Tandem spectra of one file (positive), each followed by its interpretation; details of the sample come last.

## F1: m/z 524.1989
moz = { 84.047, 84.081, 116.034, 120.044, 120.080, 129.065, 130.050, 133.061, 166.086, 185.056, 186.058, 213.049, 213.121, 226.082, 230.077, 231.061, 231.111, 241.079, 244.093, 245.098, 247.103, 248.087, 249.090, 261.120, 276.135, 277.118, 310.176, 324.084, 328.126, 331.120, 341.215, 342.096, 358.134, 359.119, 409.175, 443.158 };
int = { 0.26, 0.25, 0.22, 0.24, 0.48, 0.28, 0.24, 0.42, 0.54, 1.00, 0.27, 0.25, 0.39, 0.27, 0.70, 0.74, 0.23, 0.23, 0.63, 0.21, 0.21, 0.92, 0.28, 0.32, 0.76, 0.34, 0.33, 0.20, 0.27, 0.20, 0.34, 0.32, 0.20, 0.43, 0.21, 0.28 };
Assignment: Likely formula C22H29N5O10 ([M+H]+, ion C22H30N5O10+). Eluted at 2.4 min.
Annotated peaks: m/z 84.081 C5H10N+ | m/z 116.034 C4H6NO3+ | m/z 120.044 C7H6NO+ | m/z 120.080 C8H10N+ | m/z 129.065 C5H9N2O2+ | m/z 130.050 C5H8NO3+ | m/z 133.061 C4H9N2O3+ | m/z 166.086 C9H12NO2+ | m/z 185.056 C7H9N2O4+ | m/z 213.121 C5H17N4O5+ | m/z 226.082 C9H12N3O4+ | m/z 230.077 C8H12N3O5+ | m/z 231.061 C8H11N2O6+ | m/z 244.093 C9H14N3O5+ | m/z 247.103 C8H15N4O5+ | m/z 261.120 C9H17N4O5+ | m/z 277.118 C14H17N2O4+ | m/z 324.084 C13H14N3O7+ | m/z 359.119 C13H19N4O8+ | m/z 443.158 C21H23N4O7+

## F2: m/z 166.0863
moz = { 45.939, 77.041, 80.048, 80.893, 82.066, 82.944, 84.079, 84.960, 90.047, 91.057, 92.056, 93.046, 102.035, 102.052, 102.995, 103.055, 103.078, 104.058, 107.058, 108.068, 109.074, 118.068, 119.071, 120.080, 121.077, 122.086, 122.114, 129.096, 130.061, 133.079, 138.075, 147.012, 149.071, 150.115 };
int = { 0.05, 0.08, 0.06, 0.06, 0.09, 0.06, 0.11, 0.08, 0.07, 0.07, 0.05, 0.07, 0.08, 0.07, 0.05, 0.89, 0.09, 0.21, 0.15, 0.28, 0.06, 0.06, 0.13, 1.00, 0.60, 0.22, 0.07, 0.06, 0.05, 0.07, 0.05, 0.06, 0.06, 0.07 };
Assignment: Likely formula C9H11NO2 ([M+H]+, ion C9H12NO2+). Eluted at 2.5 min.
Candidates for C9H11NO2 [M+H]+, with the chance of each: Phenylalanine, NC(Cc1ccccc1)C(=O)O (0.28) | something else (0.72)
Annotated peaks: m/z 80.048 C5H6N+ | m/z 82.066 C5H8N+ | m/z 84.079 C5H10N+ | m/z 102.035 C7H4N+ | m/z 103.055 C8H7+ | m/z 120.080 C8H10N+

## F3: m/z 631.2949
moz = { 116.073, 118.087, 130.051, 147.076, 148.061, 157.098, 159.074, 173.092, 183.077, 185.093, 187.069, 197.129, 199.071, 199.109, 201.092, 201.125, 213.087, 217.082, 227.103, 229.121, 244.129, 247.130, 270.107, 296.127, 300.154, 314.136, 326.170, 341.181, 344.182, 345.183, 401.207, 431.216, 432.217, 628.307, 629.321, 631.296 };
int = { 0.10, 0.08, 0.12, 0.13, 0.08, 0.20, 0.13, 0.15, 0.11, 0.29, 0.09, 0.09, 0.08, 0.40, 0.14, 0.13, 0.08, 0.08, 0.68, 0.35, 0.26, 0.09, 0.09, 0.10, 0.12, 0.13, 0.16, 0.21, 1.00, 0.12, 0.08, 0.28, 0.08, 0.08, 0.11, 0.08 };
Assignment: Likely formula C26H42N6O12 ([M+H]+, ion C26H43N6O12+). Class: Polypeptides. Eluted at 2.6 min.
Annotated peaks: m/z 118.087 C5H12NO2+ | m/z 130.051 C5H8NO3+ | m/z 147.076 C5H11N2O3+ | m/z 157.098 C7H13N2O2+ | m/z 173.092 C7H13N2O3+ | m/z 183.077 C8H11N2O3+ | m/z 185.093 C8H13N2O3+ | m/z 197.129 C10H17N2O2+ | m/z 199.109 C9H15N2O3+ | m/z 201.092 C13H13O2+ | m/z 201.125 C9H17N2O3+ | m/z 244.129 C10H18N3O4+ | m/z 631.296 precursor

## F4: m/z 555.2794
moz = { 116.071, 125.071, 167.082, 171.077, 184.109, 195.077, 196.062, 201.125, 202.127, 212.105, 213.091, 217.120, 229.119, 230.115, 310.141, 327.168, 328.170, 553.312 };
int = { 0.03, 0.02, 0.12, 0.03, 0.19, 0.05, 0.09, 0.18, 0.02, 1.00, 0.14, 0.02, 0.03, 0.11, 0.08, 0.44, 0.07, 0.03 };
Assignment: Likely formula C24H38N6O9 ([M+H]+, ion C24H39N6O9+). Class: Polypeptides. Eluted at 2.9 min.
Candidates for C24H38N6O9 [M+H]+, with the chance of each: CCC(C)C(NC(=O)C(N)CC(=O)O)C(=O)N1CCCC1C(=O)NC(CC(N)=O)C(=O)N1CCCC1C(=O)O (in silico) (0.07) | CC(C)CC(NC(=O)C(N)CC(=O)O)C(=O)N1CCCC1C(=O)NC(CC(N)=O)C(=O)N1CCCC1C(=O)O (in silico) (0.03) | something else (0.90)
Annotated peaks: m/z 167.082 C8H11N2O2+ | m/z 184.109 C8H14N3O2+ | m/z 195.077 C9H11N2O3+ | m/z 201.125 C9H17N2O3+ | m/z 230.115 C9H16N3O4+ | m/z 310.141 C14H20N3O5+

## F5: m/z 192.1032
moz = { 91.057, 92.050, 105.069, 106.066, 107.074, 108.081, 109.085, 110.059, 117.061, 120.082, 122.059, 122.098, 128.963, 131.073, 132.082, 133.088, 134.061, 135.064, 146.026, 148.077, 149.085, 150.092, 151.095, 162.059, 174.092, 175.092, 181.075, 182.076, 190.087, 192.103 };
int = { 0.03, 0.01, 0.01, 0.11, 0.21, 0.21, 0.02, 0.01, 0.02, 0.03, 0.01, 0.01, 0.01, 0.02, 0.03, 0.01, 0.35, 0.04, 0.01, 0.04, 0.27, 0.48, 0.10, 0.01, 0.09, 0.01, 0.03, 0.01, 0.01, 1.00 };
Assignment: Ion formula C11H14NO2+; adduct and structure open. Eluted at 2.9 min.
Annotated peaks: m/z 106.066 C7H8N+ | m/z 108.081 C7H10N+ | m/z 120.082 C8H10N+ | m/z 132.082 C9H10N+ | m/z 134.061 C8H8NO+ | m/z 148.077 C9H10NO+ | m/z 150.092 C9H12NO+ | m/z 174.092 C11H12NO+ | m/z 192.103 precursor

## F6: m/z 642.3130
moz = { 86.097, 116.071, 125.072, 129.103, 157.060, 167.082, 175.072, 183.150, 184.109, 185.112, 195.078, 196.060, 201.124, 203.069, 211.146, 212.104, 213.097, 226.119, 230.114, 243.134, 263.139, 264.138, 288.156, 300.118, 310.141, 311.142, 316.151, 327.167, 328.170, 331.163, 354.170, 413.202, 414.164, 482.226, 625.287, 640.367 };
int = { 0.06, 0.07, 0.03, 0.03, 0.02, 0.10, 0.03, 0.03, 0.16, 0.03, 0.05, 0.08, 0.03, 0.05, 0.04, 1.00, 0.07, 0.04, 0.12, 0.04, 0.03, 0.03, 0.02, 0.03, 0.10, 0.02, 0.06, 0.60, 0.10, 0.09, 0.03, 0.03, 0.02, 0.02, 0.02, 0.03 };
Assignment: Ion formula C27H44N7O11+; adduct and structure open. Eluted at 3.0 min.
Annotated peaks: m/z 86.097 C5H12N+ | m/z 116.071 C5H10NO2+ | m/z 167.082 C8H11N2O2+ | m/z 184.109 C8H14N3O2+ | m/z 195.078 C9H11N2O3+ | m/z 212.104 C9H14N3O3+ | m/z 226.119 C10H16N3O3+

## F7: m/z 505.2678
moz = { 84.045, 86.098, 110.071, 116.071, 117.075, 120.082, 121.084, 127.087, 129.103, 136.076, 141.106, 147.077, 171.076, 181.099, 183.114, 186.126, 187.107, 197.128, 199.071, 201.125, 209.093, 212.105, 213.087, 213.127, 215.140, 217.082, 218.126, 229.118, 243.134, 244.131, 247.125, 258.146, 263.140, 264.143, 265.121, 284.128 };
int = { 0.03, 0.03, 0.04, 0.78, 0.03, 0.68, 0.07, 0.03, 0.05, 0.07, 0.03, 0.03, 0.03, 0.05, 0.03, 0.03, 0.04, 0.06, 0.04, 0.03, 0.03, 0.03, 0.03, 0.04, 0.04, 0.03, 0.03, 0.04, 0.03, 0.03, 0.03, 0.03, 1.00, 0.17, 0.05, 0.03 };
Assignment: Ion formula C25H37N4O7+; adduct and structure open. Eluted at 3.0 min.
Annotated peaks: m/z 110.071 C5H8N3+ | m/z 116.071 C5H10NO2+ | m/z 120.082 C8H10N+ | m/z 129.103 C6H13N2O+ | m/z 136.076 C8H10NO+ | m/z 181.099 C9H13N2O2+ | m/z 187.107 C8H15N2O3+ | m/z 197.128 C10H17N2O2+ | m/z 213.127 C15H17O+ | m/z 229.118 C10H17N2O4+ | m/z 263.140 C14H19N2O3+

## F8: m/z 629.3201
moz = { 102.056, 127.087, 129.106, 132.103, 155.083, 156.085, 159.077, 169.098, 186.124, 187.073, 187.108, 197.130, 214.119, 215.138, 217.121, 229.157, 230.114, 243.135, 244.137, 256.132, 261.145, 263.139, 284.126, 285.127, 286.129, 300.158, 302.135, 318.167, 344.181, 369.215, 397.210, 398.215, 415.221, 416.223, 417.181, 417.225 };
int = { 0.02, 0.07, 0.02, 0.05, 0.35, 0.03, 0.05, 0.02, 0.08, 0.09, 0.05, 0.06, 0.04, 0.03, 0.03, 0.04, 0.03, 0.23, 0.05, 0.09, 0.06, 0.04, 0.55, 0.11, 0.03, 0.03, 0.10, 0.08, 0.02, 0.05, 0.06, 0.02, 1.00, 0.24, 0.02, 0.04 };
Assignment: Likely formula C27H44N6O11 ([M+H]+, ion C27H45N6O11+). Eluted at 3.2 min.
Annotated peaks: m/z 127.087 C6H11N2O+ | m/z 132.103 C6H14NO2+ | m/z 155.083 C7H11N2O2+ | m/z 159.077 C6H11N2O3+ | m/z 186.124 C8H16N3O2+ | m/z 187.108 C8H15N2O3+ | m/z 197.130 C10H17N2O2+ | m/z 214.119 C9H16N3O3+ | m/z 263.139 C14H19N2O3+ | m/z 302.135 C12H20N3O6+

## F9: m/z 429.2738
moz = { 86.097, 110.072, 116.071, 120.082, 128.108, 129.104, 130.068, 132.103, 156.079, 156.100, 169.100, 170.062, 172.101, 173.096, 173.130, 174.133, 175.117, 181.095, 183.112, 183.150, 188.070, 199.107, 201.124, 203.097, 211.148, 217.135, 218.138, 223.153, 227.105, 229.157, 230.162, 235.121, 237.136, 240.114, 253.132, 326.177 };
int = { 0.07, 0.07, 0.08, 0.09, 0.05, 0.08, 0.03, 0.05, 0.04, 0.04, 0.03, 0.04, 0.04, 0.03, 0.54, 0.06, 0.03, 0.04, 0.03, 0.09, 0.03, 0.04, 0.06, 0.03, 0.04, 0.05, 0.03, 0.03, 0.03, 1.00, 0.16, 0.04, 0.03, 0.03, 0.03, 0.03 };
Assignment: Likely formula C20H36N4O6 ([M+H]+, ion C20H37N4O6+). Eluted at 3.5 min.
Candidates for C20H36N4O6 [M+H]+, with the chance of each: CCC(C)C(NC(=O)C1CCCN1C(=O)C(NC(=O)C(N)C(C)O)C(C)C)C(=O)O (in silico) (0.07) | CC(C)CC(NC(=O)C1CCCN1C(=O)C(NC(=O)C(N)C(C)O)C(C)C)C(=O)O (in silico) (0.06) | something else (0.87)
Annotated peaks: m/z 86.097 C5H12N+ | m/z 110.072 C5H8N3+ | m/z 116.071 C5H10NO2+ | m/z 120.082 C8H10N+ | m/z 128.108 C7H14NO+ | m/z 129.104 C6H13N2O+ | m/z 132.103 C6H14NO2+ | m/z 170.062 C11H8NO+ | m/z 173.130 C8H17N2O2+ | m/z 183.150 C10H19N2O+ | m/z 199.107 C9H15N2O3+ | m/z 201.124 C9H17N2O3+ | m/z 211.148 C16H19+ | m/z 217.135 C13H17N2O+

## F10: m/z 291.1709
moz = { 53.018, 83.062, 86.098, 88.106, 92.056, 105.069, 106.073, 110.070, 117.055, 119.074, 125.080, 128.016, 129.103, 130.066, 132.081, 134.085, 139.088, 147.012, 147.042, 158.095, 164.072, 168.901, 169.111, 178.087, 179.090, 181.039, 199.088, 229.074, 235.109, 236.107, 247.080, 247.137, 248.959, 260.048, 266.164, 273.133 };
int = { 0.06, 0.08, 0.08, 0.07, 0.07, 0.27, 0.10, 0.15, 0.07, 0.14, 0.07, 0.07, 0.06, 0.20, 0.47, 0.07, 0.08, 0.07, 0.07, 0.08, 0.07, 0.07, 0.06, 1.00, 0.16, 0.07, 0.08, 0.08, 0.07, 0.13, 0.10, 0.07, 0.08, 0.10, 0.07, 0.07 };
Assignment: Likely formula C16H22N2O3 ([M+H]+, ion C16H23N2O3+). Eluted at 4.2 min.
Annotated peaks: m/z 83.062 C4H7N2+ | m/z 86.098 C5H12N+ | m/z 105.069 C8H9+ | m/z 117.055 C5H9O3+ | m/z 129.103 C6H13N2O+ | m/z 130.066 C9H8N+ | m/z 132.081 C9H10N+ | m/z 139.088 C7H11N2O+ | m/z 147.042 C9H7O2+ | m/z 158.095 C11H12N+ | m/z 164.072 C9H10NO2+ | m/z 178.087 C10H12NO2+ | m/z 235.109 C12H15N2O3+

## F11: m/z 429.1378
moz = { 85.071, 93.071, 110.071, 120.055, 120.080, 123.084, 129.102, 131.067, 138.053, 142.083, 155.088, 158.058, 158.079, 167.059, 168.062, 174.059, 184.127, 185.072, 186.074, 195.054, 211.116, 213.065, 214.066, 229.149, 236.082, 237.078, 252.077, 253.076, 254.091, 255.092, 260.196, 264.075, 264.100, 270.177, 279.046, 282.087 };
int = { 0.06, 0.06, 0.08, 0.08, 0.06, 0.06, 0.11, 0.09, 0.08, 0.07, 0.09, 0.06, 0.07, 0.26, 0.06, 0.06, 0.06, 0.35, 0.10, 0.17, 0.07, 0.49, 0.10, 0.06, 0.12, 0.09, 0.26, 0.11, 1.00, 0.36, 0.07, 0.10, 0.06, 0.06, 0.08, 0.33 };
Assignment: Likely formula C20H20N4O7 ([M+H]+, ion C20H21N4O7+). Class: Carboxylic acids and derivatives. Eluted at 4.3 min.
Candidates for C20H20N4O7 [M+H]+, with the chance of each: O=C(O)CCC(NC(=O)C(CO)NC(=O)c1cc2c(cn1)[nH]c1ccccc12)C(=O)O (in silico) (0.22) | something else (0.78)
Annotated peaks: m/z 93.071 C7H9+ | m/z 110.071 C5H8N3+ | m/z 120.055 C6H6N3+ | m/z 120.080 C8H10N+ | m/z 129.102 C6H13N2O+ | m/z 167.059 C11H7N2+ | m/z 185.072 C11H9N2O+ | m/z 213.065 C12H9N2O2+ | m/z 236.082 C14H10N3O+ | m/z 252.077 C14H10N3O2+ | m/z 254.091 C14H12N3O2+ | m/z 264.075 C15H10N3O2+ | m/z 282.087 C15H12N3O3+

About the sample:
Source given for the study: environmental samples
MS platform: maXis
Preparation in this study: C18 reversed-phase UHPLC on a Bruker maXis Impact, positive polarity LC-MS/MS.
Setting: cave
Material: bacterial isolate
Project: Cave Bacteria Metabolic Profiling
Repository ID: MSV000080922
